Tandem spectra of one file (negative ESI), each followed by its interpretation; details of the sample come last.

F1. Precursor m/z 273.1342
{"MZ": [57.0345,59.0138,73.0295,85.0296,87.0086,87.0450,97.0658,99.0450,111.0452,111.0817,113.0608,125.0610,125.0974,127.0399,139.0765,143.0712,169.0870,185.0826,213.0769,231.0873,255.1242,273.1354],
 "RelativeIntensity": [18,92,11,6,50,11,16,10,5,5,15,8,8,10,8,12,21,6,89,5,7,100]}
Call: The ion is C13H21O6-. Estimated probability 1.00. RT = 28.6 min CE 30.
Fragment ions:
- 273.1354 precursor
- 255.1242 C13H19O5- loss of H2O
- 231.0873 C10H15O6- loss of C3H6
- 213.0769 C10H13O5- loss of C3H8O
- 185.0826 C9H13O4- loss of C4H8O2
- 169.0870 C9H13O3- loss of C4H8O3
- 143.0712 C7H11O3- loss of C6H10O3
- 139.0765 C8H11O2- loss of C5H10O4
- 127.0399 C6H7O3- loss of C7H14O3
- 125.0974 C8H13O- loss of C5H8O5
- 125.0610 C7H9O2- loss of C6H12O4
- 113.0608 C6H9O2- loss of C7H12O4
- 111.0817 C7H11O- loss of C6H10O5
- 111.0452 C6H7O2- loss of C7H14O4
- 99.0450 C5H7O2- loss of C8H14O4
- 97.0658 C6H9O- loss of C7H12O5
- 87.0450 C4H7O2- loss of C9H14O4
- 87.0086 C3H3O3- loss of C10H18O3
- 85.0296 C4H5O2- loss of C9H16O4
- 73.0295 C3H5O2-
- 59.0138 C2H3O2-
- 57.0345 C3H5O-

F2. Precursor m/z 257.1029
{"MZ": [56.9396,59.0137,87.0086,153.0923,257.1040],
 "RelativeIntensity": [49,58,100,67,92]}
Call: The ion is C12H17O6-. Estimated probability 0.94. RT = 28.8 min CE 30.
Fragment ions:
- 257.1040 precursor
- 153.0923 C9H13O2- loss of C3H4O4
- 87.0086 C3H3O3- loss of C9H14O3
- 59.0137 C2H3O2- loss of C10H14O4

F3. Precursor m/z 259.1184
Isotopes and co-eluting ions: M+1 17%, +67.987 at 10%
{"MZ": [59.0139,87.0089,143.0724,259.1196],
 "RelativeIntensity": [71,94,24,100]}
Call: The ion is C12H19O6-. Estimated probability 0.99. RT = 28.6 min CE 30.
Fragment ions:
- 259.1196 precursor
- 87.0089 C3H3O3- loss of C9H16O3
- 59.0139 C2H3O2-

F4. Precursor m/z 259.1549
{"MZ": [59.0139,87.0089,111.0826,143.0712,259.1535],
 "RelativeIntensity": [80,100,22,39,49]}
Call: The ion is C13H23O5-. Estimated probability 0.99. RT = 28.7 min CE 30.
Fragment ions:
- 259.1535 precursor
- 143.0712 C7H11O3- loss of C6H12O2
- 87.0089 C3H3O3- loss of C10H20O2
- 59.0139 C2H3O2-

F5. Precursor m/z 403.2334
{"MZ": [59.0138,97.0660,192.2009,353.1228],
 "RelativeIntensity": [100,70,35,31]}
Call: The ion is C20H35O8-. Estimated probability 0.97. RT = 28.7 min CE 30.
Fragment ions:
- 97.0660 C6H9O-
- 59.0138 C2H3O2-

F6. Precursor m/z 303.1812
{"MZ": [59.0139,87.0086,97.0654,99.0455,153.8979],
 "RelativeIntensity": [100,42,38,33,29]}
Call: The ion is C15H27O6-. Estimated probability 0.97. RT = 28.6 min CE 30.
Fragment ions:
- 99.0455 C5H7O2-
- 97.0654 C6H9O-
- 87.0086 C3H3O3-
- 59.0139 C2H3O2-

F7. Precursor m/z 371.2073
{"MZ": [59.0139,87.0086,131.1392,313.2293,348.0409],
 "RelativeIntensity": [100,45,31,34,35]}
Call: The ion is C19H31O7-. Estimated probability 0.91. RT = 28.8 min CE 30.
Fragment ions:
- 87.0086 C3H3O3-
- 59.0139 C2H3O2-

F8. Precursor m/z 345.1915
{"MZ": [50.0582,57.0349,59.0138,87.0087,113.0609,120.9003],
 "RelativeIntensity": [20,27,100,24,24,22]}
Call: The ion is C17H29O7-. Estimated probability 0.98. RT = 28.8 min CE 30.
Fragment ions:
- 113.0609 C6H9O2-
- 87.0087 C3H3O3-
- 59.0138 C2H3O2-
- 57.0349 C3H5O-

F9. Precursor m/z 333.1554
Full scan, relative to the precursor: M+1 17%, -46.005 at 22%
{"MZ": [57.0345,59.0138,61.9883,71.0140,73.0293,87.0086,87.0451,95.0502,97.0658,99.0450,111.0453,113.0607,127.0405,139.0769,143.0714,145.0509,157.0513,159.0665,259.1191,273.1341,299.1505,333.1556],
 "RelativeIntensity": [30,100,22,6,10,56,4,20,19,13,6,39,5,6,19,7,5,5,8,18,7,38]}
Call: The ion is C15H25O8-. Estimated probability 0.93. RT = 28.6 min CE 30.
Fragment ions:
- 333.1556 precursor
- 273.1341 C13H21O6- loss of C2H4O2
- 259.1191 C12H19O6- loss of C3H6O2
- 159.0665 C7H11O4- loss of C8H14O4
- 157.0513 C7H9O4- loss of C8H16O4
- 145.0509 C6H9O4- loss of C9H16O4
- 143.0714 C7H11O3- loss of C8H14O5
- 139.0769 C8H11O2- loss of C7H14O6
- 127.0405 C6H7O3-
- 113.0607 C6H9O2-
- 111.0453 C6H7O2-
- 99.0450 C5H7O2-
- 97.0658 C6H9O-
- 95.0502 C6H7O-
- 87.0451 C4H7O2-
- 87.0086 C3H3O3-
- 73.0293 C3H5O2-
- 71.0140 C3H3O2-
- 59.0138 C2H3O2-
- 57.0345 C3H5O-

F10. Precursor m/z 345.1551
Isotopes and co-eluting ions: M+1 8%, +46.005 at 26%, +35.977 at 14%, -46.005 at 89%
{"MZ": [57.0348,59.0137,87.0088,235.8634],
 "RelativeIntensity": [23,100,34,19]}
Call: The ion is C16H25O8-. Estimated probability 0.94. RT = 28.6 min CE 30.
Fragment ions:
- 87.0088 C3H3O3-
- 59.0137 C2H3O2-
- 57.0348 C3H5O-

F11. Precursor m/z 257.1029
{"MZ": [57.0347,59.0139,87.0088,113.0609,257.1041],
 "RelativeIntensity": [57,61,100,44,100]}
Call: The ion is C12H17O6-. Estimated probability 0.98. RT = 28.7 min CE 30.
Fragment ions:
- 257.1041 precursor
- 113.0609 C6H9O2- loss of C6H8O4
- 87.0088 C3H3O3- loss of C9H14O3
- 59.0139 C2H3O2- loss of C10H14O4
- 57.0347 C3H5O-

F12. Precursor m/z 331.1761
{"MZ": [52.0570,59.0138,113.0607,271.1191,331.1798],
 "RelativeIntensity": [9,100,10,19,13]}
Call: The ion is C16H27O7-. Estimated probability 0.98. RT = 28.8 min CE 30.
Fragment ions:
- 331.1798 precursor
- 271.1191 C13H19O6- loss of C3H8O
- 113.0607 C6H9O2-
- 59.0138 C2H3O2-

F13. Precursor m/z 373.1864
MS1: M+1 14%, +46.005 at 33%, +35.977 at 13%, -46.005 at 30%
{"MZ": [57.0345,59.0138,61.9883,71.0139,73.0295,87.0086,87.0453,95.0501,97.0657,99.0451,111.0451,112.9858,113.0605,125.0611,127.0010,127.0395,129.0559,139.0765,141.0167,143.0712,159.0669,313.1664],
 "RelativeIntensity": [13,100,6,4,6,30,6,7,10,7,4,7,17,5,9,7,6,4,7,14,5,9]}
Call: The ion is C18H29O8-. Estimated probability 1.00. RT = 28.7 min CE 30.
Fragment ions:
- 313.1664 C16H25O6- loss of C2H4O2
- 159.0669 C7H11O4-
- 143.0712 C7H11O3-
- 139.0765 C8H11O2-
- 129.0559 C6H9O3-
- 127.0395 C6H7O3-
- 125.0611 C7H9O2-
- 113.0605 C6H9O2-
- 99.0451 C5H7O2-
- 97.0657 C6H9O-
- 95.0501 C6H7O-
- 87.0453 C4H7O2-
- 87.0086 C3H3O3-
- 73.0295 C3H5O2-
- 71.0139 C3H3O2-
- 59.0138 C2H3O2-
- 57.0345 C3H5O-

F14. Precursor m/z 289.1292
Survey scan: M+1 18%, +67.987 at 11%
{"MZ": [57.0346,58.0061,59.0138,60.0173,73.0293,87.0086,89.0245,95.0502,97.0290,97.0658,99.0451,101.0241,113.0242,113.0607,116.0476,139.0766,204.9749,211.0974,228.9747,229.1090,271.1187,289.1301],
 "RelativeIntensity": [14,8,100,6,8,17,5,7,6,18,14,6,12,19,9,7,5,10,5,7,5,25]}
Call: The ion is C13H21O7-. Estimated probability 1.00. RT = 28.7 min CE 30.
Fragment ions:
- 289.1301 precursor
- 271.1187 C13H19O6- loss of H2O
- 229.1090 C11H17O5- loss of C2H4O2
- 211.0974 C11H15O4- loss of C2H6O3
- 139.0766 C8H11O2- loss of C5H10O5
- 113.0607 C6H9O2- loss of C7H12O5
- 113.0242 C5H5O3- loss of C8H16O4
- 101.0241 C4H5O3- loss of C9H16O4
- 99.0451 C5H7O2- loss of C8H14O5
- 97.0658 C6H9O- loss of C7H12O6
- 97.0290 C5H5O2- loss of C8H16O5
- 95.0502 C6H7O- loss of C7H14O6
- 89.0245 C3H5O3-
- 87.0086 C3H3O3-
- 73.0293 C3H5O2-
- 59.0138 C2H3O2-
- 57.0346 C3H5O-

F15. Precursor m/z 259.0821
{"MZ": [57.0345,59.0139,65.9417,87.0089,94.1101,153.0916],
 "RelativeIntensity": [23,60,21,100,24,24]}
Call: The ion is C11H15O7-. Estimated probability 0.99. RT = 28.6 min CE 30.
Fragment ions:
- 153.0916 C9H13O2- loss of C2H2O5
- 87.0089 C3H3O3- loss of C8H12O4
- 59.0139 C2H3O2-
- 57.0345 C3H5O-

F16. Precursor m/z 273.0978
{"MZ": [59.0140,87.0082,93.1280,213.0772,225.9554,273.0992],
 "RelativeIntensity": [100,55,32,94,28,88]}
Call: The ion is C12H17O7-. Estimated probability 0.98. RT = 28.6 min CE 30.
Fragment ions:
- 273.0992 precursor
- 213.0772 C10H13O5- loss of C2H4O2
- 87.0082 C3H3O3- loss of C9H14O4
- 59.0140 C2H3O2-

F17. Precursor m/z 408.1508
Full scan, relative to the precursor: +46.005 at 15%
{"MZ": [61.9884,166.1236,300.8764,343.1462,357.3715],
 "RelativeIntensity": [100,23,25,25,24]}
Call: Not annotated. RT = 28.7 min CE 30.

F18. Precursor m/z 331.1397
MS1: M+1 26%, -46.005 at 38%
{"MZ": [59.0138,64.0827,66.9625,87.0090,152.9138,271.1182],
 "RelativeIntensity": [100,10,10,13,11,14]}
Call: The ion is C15H23O8-. Estimated probability 0.99. RT = 28.6 min CE 30.
Fragment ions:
- 271.1182 C13H19O6- loss of C2H4O2
- 87.0090 C3H3O3-
- 59.0138 C2H3O2-

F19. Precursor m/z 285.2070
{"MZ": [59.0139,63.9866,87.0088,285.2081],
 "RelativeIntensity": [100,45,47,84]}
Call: The ion is C16H29O4-. Estimated probability 0.96. RT = 28.7 min CE 30.
Fragment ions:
- 285.2081 precursor
- 87.0088 C3H3O3- loss of C13H26O
- 59.0139 C2H3O2-

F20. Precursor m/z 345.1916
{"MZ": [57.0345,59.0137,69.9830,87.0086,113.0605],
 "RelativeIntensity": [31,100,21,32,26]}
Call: The ion is C17H29O7-. Estimated probability 0.98. RT = 28.7 min CE 30.
Fragment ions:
- 113.0605 C6H9O2-
- 87.0086 C3H3O3-
- 59.0137 C2H3O2-
- 57.0345 C3H5O-

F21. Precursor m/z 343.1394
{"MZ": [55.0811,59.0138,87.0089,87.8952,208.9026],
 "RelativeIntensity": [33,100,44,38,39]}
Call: The ion is C16H23O8-. Estimated probability 0.93. RT = 28.7 min CE 30.
Fragment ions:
- 87.0089 C3H3O3-
- 59.0138 C2H3O2-

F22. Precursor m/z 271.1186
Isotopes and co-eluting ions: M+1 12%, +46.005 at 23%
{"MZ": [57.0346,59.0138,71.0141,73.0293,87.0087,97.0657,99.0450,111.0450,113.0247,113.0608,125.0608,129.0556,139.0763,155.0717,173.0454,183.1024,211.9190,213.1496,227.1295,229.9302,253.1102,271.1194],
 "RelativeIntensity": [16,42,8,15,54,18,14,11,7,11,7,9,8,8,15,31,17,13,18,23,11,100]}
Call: The ion is C13H19O6-. Estimated probability 0.98. RT = 28.8 min CE 30.
Fragment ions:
- 271.1194 precursor
- 227.1295 C12H19O4- loss of CO2
- 183.1024 C10H15O3- loss of C3H4O3
- 173.0454 C7H9O5- loss of C6H10O
- 155.0717 C8H11O3- loss of C5H8O3
- 139.0763 C8H11O2- loss of C5H8O4
- 129.0556 C6H9O3- loss of C7H10O3
- 125.0608 C7H9O2- loss of C6H10O4
- 113.0608 C6H9O2- loss of C7H10O4
- 113.0247 C5H5O3- loss of C8H14O3
- 111.0450 C6H7O2- loss of C7H12O4
- 99.0450 C5H7O2- loss of C8H12O4
- 97.0657 C6H9O- loss of C7H10O5
- 87.0087 C3H3O3- loss of C10H16O3
- 73.0293 C3H5O2- loss of C10H14O4
- 71.0141 C3H3O2-
- 59.0138 C2H3O2-
- 57.0346 C3H5O-

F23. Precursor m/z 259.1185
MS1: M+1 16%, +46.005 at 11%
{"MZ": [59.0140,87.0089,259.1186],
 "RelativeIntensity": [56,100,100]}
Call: The ion is C12H19O6-. Estimated probability 0.98. RT = 28.7 min CE 30.
Fragment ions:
- 259.1186 precursor
- 87.0089 C3H3O3- loss of C9H16O3
- 59.0140 C2H3O2-

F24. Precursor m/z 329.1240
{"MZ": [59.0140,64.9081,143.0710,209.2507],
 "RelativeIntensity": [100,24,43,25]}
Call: The ion is C15H21O8-. Estimated probability 0.93. RT = 28.7 min CE 30.
Fragment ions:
- 143.0710 C7H11O3- loss of C8H10O5
- 59.0140 C2H3O2-

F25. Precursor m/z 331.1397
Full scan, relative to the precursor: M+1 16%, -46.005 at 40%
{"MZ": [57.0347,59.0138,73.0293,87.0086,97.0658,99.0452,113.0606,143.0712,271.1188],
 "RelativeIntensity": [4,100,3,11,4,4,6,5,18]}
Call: The ion is C15H23O8-. Estimated probability 1.00. RT = 28.7 min CE 30.
Fragment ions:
- 271.1188 C13H19O6- loss of C2H4O2
- 143.0712 C7H11O3- loss of C8H12O5
- 113.0606 C6H9O2-
- 99.0452 C5H7O2-
- 87.0086 C3H3O3-
- 59.0138 C2H3O2-
- 57.0347 C3H5O-

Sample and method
Species: Caenorhabditis elegans
MS platform: Thermo Orbitrap ID-X Tribrid
Study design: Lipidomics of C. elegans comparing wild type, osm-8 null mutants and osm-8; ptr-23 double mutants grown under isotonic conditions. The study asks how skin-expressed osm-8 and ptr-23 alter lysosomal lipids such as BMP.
Sample: medium: NGM plates with OP50, 51 mM NaCl; material: whole worms (day 1 adults); genotype: wild type; method: negative mode lipidomics, C18; time: day 1 adult
Study: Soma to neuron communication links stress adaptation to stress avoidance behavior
